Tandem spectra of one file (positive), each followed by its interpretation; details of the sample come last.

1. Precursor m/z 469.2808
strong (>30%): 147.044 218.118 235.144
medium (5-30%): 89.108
Ion formula C26H37N4O4+; adduct and structure open. Class: Cinnamic acids and derivatives. RT = 93 s

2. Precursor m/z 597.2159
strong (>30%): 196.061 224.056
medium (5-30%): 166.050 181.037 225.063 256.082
Assigned ions: 256.082 C11H14NO6+, 224.056 C10H10NO5+, 196.061 C9H10NO4+, 166.050 C8H8NO3+. Likely formula C23H33NO16 ([M+NH4]+, ion C23H37N2O16+). RT = 130 s

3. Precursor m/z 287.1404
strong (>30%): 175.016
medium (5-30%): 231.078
Peaks explained: 231.078 C10H16O4P+, 175.016 C6H8O4P+. Likely formula C14H23O4P ([M+H]+, ion C14H24O4P+). RT = 232 s.
Structure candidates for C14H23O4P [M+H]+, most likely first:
(2,4-ditert-butylphenyl) dihydrogen phosphate, CC(C)(C)c1ccc(OP(=O)(O)O)c(C(C)(C)C)c1 (30%)
(3,5-ditert-butylphenyl) dihydrogen phosphate, CC(C)(C)c1cc(OP(=O)(O)O)cc(C(C)(C)C)c1 (20%)
none of these (50%)

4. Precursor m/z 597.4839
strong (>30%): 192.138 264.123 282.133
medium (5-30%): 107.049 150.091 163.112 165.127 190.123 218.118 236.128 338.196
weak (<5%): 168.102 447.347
Ion formula probably C34H65N2O6+. Another ion of the same compound would help confirm this. RT = 368 s

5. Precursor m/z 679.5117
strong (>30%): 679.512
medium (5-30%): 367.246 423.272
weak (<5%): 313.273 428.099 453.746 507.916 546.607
Peaks explained: 423.272 C22H40NaO6+, 367.246 C19H36NaO5+, 313.273 C19H37O3+. Likely formula C38H72O8 ([M+Na]+, ion C38H72NaO8+). RT = 368 s

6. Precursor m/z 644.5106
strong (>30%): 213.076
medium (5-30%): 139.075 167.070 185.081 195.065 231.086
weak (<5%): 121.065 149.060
Fragment formulas: 213.076 C10H13O5+, 195.065 C10H11O4+, 167.070 C9H11O3+. Likely formula C36H66O8 ([M+NH4]+, ion C36H70NO8+). RT = 392 s

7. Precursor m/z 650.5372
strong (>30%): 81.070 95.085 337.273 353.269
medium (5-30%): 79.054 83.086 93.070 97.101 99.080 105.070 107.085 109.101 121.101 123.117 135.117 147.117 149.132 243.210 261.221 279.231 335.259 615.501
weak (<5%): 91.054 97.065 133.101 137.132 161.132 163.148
Assigned ions: 615.501 C39H67O5+, 353.269 C21H37O4+, 337.273 C21H37O3+, 109.101 C8H13+, 95.085 C7H11+, 81.070 C6H9+. Likely formula C39H68O6 ([M+NH4]+, ion C39H72NO6+). RT = 395 s

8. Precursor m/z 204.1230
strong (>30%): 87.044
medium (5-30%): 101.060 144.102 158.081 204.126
Main product ions: 144.102 C7H14NO2+, 87.044 C4H7O2+. Ion formula probably C9H18NO4+. RT = 428 s

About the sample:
Organism: Zea mays, Bacillus subtilis
Acquired on: Q-Exactive
Preparation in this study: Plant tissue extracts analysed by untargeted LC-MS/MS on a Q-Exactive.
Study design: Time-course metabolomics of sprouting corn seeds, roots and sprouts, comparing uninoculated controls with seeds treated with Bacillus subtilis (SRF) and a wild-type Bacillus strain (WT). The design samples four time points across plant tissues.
Material: root
Time: time point T2
Study: Corn Time Laps II
